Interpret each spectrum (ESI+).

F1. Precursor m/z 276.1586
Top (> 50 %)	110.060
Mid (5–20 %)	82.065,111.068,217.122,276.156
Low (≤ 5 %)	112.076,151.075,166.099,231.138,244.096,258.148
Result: C16H22NO3+; most likely C16H21NO3 as [M+H]+. No structure assigned. Retention 226 s.
Annotated peaks: 82.065 = C5H8N+; 110.060 = C6H8NO+; 217.122 = C14H17O2+ (C2H5NO lost); 276.156 = precursor

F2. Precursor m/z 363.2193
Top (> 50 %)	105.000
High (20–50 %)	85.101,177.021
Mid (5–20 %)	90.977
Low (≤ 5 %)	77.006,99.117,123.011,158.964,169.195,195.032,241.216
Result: C18H35O5S+; most likely C18H34O5S as [M+H]+. No structure assigned. Retention 318 s.
Possible structures for C18H34O5S [M+H]+ (probability): CCCCCCCCCCCCOC(=O)CCS(=O)CCC(=O)O (in silico), p=0.12; other, p=0.88
Annotated peaks: 85.101 = C6H13+; 105.000 = C3H5O2S+; 177.021 = C6H9O4S+

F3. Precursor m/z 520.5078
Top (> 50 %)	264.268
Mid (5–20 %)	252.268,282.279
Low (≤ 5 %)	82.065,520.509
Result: Cer 18:1;O2/16:0, C34H67NO3, [M+H-H2O]+; ceramide by its class-specific fragments. Retention 511 s.
Annotated peaks: 82.065 = C5H8N+; 252.268 = C17H34N+; 264.268 = C18H34N+; 282.279 = C18H36NO+; 520.509 = precursor

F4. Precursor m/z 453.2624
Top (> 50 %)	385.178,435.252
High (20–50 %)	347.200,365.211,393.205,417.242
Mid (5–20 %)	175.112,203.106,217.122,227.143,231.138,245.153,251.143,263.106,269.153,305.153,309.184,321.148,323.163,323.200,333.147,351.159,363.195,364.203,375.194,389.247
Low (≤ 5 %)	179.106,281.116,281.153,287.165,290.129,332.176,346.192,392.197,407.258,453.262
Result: Ion formula C28H37O5+; adduct and structure open. Retention 328 s.
Annotated peaks: 175.112 = C12H15O+; 179.106 = C11H15O2+; 203.106 = C13H15O2+; 217.122 = C14H17O2+; 227.143 = C16H19O+; 231.138 = C15H19O2+; 245.153 = C16H21O2+; 251.143 = C18H19O+; 263.106 = C18H15O2+; 269.153 = C18H21O2+; 281.116 = C18H17O3+; 281.153 = C19H21O2+; 305.153 = C21H21O2+; 309.184 = C21H25O2+; 321.148 = C21H21O3+; 323.163 = C21H23O3+; 323.200 = C22H27O2+; 347.200 = C24H27O2+; 351.159 = C22H23O4+; 363.195 = C24H27O3+ (C4H10O2 lost); 365.211 = C24H29O3+ (C4H8O2 lost); 375.194 = C25H27O3+ (C3H10O2 lost); 389.247 = C27H33O2+ (CH2O2 + H2O lost); 393.205 = C25H29O4+ (C3H8O lost); 407.258 = C27H35O3+ (CH2O2 lost); 417.242 = C28H33O3+ (2 H2O lost); 435.252 = C28H35O4+ (H2O lost); 453.262 = precursor

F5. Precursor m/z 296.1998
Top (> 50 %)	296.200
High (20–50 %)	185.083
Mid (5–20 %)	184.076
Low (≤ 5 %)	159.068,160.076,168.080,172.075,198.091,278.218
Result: The ion is best explained as C20H26NO+. Retention 288 s.
Annotated peaks: 184.076 = C12H10NO+; 185.083 = C12H11NO+•; 296.200 = precursor

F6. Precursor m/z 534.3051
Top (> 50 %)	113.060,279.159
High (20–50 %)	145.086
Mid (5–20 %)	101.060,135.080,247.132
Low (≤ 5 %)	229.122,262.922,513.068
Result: C29H44NO8+; most likely C29H40O8 as [M+NH4]+. No structure assigned. Class: Benzene and substituted derivatives. Retention 344 s.
Annotated peaks: 101.060 = C5H9O2+; 113.060 = C6H9O2+; 135.080 = C9H11O+; 145.086 = C7H13O3+; 247.132 = C15H19O3+; 279.159 = C16H23O4+

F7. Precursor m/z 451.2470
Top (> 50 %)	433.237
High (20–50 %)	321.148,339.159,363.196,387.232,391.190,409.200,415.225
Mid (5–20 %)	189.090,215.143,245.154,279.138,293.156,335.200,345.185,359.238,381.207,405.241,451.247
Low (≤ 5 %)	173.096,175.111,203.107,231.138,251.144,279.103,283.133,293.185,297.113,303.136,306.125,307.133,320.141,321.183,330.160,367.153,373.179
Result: Ion formula C28H35O5+; adduct and structure open. Retention 351 s.
Annotated peaks: 173.096 = C12H13O+; 189.090 = C12H13O2+; 215.143 = C15H19O+; 245.154 = C16H21O2+; 279.103 = C18H15O3+; 279.138 = C19H19O2+; 321.148 = C21H21O3+; 321.183 = C22H25O2+; 335.200 = C23H27O2+; 339.159 = C21H23O4+; 345.185 = C24H25O2+; 359.238 = C26H31O+ (C2H4O4 lost); 363.196 = C24H27O3+ (C4H8O2 lost); 373.179 = C25H25O3+ (C3H10O2 lost); 381.207 = C24H29O4+ (C4H6O lost); 387.232 = C27H31O2+ (CH2O2 + H2O lost); 391.190 = C25H27O4+ (C3H8O lost); 405.241 = C27H33O3+ (CH2O2 lost); 409.200 = C25H29O5+ (C3H6 lost); 415.225 = C28H31O3+ (2 H2O lost); 433.237 = C28H33O4+ (H2O lost); 451.247 = precursor

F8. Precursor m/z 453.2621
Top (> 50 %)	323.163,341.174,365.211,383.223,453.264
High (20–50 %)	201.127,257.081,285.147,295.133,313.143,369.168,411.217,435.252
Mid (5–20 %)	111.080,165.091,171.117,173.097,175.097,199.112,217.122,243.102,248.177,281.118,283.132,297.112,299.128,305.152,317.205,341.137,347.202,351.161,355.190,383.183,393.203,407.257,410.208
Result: The ion is best explained as C28H37O5+. Retention 298 s.
Annotated peaks: 111.080 = C7H11O+; 165.091 = C10H13O2+; 171.117 = C13H15+; 173.097 = C12H13O+; 175.097 = C8H15O4+; 199.112 = C14H15O+; 201.127 = C14H17O+; 217.122 = C14H17O2+; 243.102 = C15H15O3+; 248.177 = C16H24O2+•; 257.081 = C15H13O4+; 281.118 = C18H17O3+; 283.132 = C18H19O3+; 285.147 = C18H21O3+; 295.133 = C19H19O3+; 297.112 = C18H17O4+; 299.128 = C18H19O4+; 305.152 = C21H21O2+; 313.143 = C19H21O4+; 323.163 = C21H23O3+; 341.137 = C20H21O5+; 341.174 = C21H25O4+; 347.202 = C24H27O2+; 351.161 = C22H23O4+; 355.190 = C22H27O4+ (C6H10O lost); 365.211 = C24H29O3+ (C4H8O2 lost); 369.168 = C22H25O5+ (C6H12 lost); 383.183 = C23H27O5+ (C5H10 lost); 383.223 = C24H31O4+ (C4H6O lost); 393.203 = C25H29O4+ (C3H8O lost); 407.257 = C27H35O3+ (CH2O2 lost); 410.208 = C25H30O5+•; 411.217 = C25H31O5+ (C3H6 lost); 435.252 = C28H35O4+ (H2O lost); 453.264 = precursor

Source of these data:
Sample origin: Homo sapiens
Mass spectrometer: Q Exactive
Preparation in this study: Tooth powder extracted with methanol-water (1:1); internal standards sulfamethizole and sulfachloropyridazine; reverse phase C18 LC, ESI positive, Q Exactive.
Extract: methanol-water (1:1)
Material: tooth powder
Clinical group: no disease reported
Method: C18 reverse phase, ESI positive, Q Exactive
Data set: phase2 1000 teeth
